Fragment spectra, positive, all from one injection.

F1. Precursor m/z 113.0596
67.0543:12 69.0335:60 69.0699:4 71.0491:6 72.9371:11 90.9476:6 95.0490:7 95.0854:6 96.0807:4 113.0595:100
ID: Composition C6H9O2+; not identified further. Observed at 3 s.
Peaks:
  67.0543 C5H7+ loss of CH2O2
  69.0335 C4H5O+ loss of C2H4O
  69.0699 C5H9+ loss of CO2
  71.0491 C4H7O+ loss of C2H2O
  95.0490 C6H7O+ loss of H2O
  113.0595 precursor
Chance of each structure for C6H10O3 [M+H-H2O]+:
  0.14 (Hydroxyethyl)methacrylate, C=C(C)C(=O)OCCO
  0.86 other

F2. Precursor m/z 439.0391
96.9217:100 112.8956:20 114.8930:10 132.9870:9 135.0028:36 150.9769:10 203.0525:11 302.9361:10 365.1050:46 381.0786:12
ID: Unknown. Observed at 17 s.

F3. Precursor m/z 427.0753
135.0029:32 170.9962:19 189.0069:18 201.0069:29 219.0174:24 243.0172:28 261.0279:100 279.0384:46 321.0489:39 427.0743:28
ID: Unassigned. Observed at 17 s.

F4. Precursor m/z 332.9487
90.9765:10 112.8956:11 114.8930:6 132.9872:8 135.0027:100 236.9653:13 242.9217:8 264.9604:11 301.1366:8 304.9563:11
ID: No confident match or formula. Observed at 17 s.

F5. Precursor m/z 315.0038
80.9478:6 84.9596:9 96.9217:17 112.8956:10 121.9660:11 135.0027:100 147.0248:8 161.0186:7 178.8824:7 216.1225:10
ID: No annotation. Observed at 18 s.

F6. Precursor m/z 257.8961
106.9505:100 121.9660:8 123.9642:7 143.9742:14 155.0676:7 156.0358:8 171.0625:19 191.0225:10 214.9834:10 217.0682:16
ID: No annotation. Observed at 18 s.

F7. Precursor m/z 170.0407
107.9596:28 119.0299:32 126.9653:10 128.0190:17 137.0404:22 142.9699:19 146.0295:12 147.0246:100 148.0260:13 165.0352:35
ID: No confident match or formula. Observed at 19 s.

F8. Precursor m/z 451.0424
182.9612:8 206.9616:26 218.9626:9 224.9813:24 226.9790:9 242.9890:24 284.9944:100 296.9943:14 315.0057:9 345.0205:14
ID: Not annotated. Observed at 20 s.

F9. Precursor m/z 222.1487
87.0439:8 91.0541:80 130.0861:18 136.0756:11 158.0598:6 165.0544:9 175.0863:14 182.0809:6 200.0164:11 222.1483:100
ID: Composition C13H20NO2+; not identified further. Observed at 25 s.
Peaks:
  87.0439 C4H7O2+
  91.0541 C7H7+
  130.0861 C6H12NO2+ loss of C7H8
  136.0756 C8H10NO+ loss of C5H10O
  222.1483 precursor

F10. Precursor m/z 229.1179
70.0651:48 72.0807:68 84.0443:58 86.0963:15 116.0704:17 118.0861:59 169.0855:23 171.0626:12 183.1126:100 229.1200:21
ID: Composition C10H17N2O4+; not identified further. Observed at 30 s.
Peaks:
  70.0651 C4H8N+
  72.0807 C4H10N+
  84.0443 C4H6NO+
  86.0963 C5H12N+
  116.0704 C5H10NO2+
  118.0861 C5H12NO2+
  169.0855 C9H13O3+ loss of CH4N2O
  183.1126 C9H15N2O2+ loss of CH2O2
  229.1200 precursor
Chance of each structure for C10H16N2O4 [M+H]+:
  0.29 Pyroglutamylvaline, CC(C)C(NC(=O)C1CCC(=O)N1)C(=O)O
  0.07 3-(3,6-dioxo-5-propan-2-ylpiperazin-2-yl)propanoic acid, CC(C)C1NC(=O)C(CCC(=O)O)NC1=O
  0.64 other

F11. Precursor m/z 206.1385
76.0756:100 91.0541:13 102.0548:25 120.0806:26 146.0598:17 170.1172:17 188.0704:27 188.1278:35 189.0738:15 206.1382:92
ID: Tentative: Dexpanthenol (C9H19NO4, [M+H]+), OCC(C)(C)C(O)C(=O)NCCCO, or a close isomer. Class: Lipids and lipid-like molecules / Fatty Acyls. Observed at 33 s.
Peaks:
  76.0756 C3H10NO+
  102.0548 C4H8NO2+
  170.1172 C9H16NO2+ loss of 2 H2O
  188.1278 C9H18NO3+ loss of H2O
  206.1382 precursor

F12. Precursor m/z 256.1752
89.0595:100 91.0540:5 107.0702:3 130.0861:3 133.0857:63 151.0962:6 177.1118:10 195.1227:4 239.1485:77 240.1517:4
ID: Best structure, with high confidence: pentaethylene glycol, OCCOCCOCCOCCOCCO (C10H22O6, [M+NH4]+). Class: Organooxygen compounds. Observed at 38 s.
Peaks:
  89.0595 C4H9O2+
  91.0540 C7H7+
  133.0857 C6H13O3+
  151.0962 C6H15O4+
  177.1118 C8H17O4+ loss of C2H9NO2
  239.1485 C10H23O6+ loss of NH3
Chance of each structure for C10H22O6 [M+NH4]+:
  0.91 pentaethylene glycol, OCCOCCOCCOCCOCCO
  0.09 other

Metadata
Source given for the study: built environment
Mass spectrometer: Q Exactive
Sample metadata: method: C18 positive ESI Q Exactive Plus; setting: teaching building; extract: 50% ethanol; surface location: building_door_handle; material: metal surface swab
Data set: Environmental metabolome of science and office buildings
Keywords: built environment
